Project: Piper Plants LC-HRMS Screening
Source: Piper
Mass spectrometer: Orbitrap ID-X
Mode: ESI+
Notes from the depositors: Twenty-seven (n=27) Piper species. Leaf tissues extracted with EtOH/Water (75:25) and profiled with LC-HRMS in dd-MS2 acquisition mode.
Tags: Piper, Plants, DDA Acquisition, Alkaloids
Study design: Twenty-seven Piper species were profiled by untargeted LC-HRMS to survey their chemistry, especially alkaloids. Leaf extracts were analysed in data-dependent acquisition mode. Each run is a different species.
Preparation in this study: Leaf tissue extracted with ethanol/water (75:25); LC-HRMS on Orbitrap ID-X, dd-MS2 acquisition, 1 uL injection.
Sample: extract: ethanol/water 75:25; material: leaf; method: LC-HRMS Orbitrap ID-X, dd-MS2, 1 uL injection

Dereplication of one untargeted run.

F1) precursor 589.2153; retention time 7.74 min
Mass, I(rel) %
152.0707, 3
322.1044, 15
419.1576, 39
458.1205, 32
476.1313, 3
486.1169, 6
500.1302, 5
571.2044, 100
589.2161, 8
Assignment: Main product ions: 571.2044 C30H32N2NaO8+, 419.1576 C22H24N2NaO5+. Level 4: C30H34N2O9 | [M+Na]+.

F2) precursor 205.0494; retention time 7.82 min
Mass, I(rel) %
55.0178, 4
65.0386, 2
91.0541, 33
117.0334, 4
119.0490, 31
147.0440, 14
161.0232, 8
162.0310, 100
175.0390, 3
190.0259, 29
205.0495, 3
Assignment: Fragments: 161.0232 C9H5O3+, 147.0440 C9H7O2+, 119.0490 C8H7O+, 91.0541 C7H7+, 55.0178 C3H3O+. Composition C11H9O4+; not identified further. Possibly formed in the source. Confidence 1.00.

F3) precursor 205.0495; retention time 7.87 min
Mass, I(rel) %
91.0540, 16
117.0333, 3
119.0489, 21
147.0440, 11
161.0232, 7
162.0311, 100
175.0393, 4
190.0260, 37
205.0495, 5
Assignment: Composition C11H9O4+; not identified further. Possibly formed in the source. Confidence 1.00.

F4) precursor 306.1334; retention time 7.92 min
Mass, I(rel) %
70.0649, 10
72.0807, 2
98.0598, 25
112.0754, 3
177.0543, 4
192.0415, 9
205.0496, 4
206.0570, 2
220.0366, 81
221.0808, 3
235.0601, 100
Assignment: Fragment formulas: 235.0601 C12H11O5+, 98.0598 C5H8NO+, 70.0649 C4H8N+. Composition C16H20NO5+; not identified further. Confidence 1.00.

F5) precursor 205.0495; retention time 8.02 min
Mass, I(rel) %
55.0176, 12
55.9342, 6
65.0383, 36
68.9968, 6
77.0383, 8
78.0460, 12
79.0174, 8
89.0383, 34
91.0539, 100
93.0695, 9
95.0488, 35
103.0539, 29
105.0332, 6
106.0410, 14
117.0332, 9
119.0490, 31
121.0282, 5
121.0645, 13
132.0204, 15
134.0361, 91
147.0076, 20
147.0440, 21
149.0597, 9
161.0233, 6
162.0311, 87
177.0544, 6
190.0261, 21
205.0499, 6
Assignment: Main product ions: 119.0490 C8H7O+, 91.0539 C7H7+, 89.0383 C7H5+, 65.0383 C5H5+. Composition C11H9O4+; not identified further. Possibly formed in the source. Confidence 1.00.

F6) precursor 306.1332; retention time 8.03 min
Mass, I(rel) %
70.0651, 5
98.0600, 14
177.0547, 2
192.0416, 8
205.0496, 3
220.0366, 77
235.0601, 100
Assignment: Composition C16H20NO5+; not identified further. Confidence 1.00.

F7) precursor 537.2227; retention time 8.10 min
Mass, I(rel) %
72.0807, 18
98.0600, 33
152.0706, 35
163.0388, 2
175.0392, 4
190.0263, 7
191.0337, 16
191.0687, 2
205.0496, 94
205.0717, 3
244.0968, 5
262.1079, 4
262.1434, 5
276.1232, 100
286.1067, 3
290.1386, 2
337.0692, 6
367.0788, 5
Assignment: Peaks explained: 276.1232 C15H18NO4+, 205.0496 C11H9O4+, 152.0706 C8H10NO2+, 98.0600 C5H8NO+. C29H33N2O8+; most likely C29H32N2O8 as [M+H]+. No structure assigned. Confidence 0.91.

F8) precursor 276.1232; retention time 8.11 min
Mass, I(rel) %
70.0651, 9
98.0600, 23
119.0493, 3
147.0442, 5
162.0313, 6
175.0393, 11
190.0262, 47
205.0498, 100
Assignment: Peaks explained: 205.0498 C11H9O4+, 175.0393 C10H7O3+, 98.0600 C5H8NO+, 70.0651 C4H8N+. Composition C15H18NO4+; not identified further. Confidence 1.00.

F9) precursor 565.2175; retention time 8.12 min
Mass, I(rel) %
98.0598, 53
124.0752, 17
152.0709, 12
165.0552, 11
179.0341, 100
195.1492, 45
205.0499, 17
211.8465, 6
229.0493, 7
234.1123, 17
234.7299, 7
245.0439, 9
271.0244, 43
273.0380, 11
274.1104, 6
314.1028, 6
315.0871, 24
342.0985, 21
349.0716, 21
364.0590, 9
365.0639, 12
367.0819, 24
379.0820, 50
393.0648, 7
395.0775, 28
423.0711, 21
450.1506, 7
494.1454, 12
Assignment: Composition C30H33N2O9+; not identified further. Another ion of the same compound would help confirm this. Confidence 0.91.

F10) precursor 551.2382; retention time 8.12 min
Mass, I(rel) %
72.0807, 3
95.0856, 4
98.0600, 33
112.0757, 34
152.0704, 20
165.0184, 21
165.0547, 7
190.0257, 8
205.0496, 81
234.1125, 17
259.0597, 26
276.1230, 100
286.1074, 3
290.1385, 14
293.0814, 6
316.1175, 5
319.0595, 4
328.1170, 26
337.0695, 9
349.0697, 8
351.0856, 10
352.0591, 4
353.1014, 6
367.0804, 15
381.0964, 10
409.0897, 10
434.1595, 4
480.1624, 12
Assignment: Assigned ions: 276.1230 C15H18NO4+, 205.0496 C11H9O4+, 112.0757 C6H10NO+, 98.0600 C5H8NO+. Composition C30H35N2O8+; not identified further. Likely class: Benzodioxoles. Confidence 0.97.

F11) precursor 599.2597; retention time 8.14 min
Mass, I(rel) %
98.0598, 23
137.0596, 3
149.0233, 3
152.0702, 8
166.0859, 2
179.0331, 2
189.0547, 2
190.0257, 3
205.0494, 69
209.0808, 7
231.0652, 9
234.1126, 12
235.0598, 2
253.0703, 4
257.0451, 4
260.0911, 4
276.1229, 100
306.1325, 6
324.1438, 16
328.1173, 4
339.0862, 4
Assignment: Composition C31H39N2O10+; not identified further. Another ion of the same compound would help confirm this. Confidence 0.92.

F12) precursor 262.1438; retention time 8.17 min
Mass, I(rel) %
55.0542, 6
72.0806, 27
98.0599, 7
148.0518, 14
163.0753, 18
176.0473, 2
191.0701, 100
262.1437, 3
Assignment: Fragments: 191.0701 C11H11O3+, 163.0753 C10H11O2+, 72.0806 C4H10N+. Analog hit: Piperlotine A | COc1ccc(C=CC(=O)N2CCCC2)cc1 | [M+H]+ | delta +30.0106 | +CH2O. So [M+H]+ of C15H19NO3. Treat the relationship as a lead only.
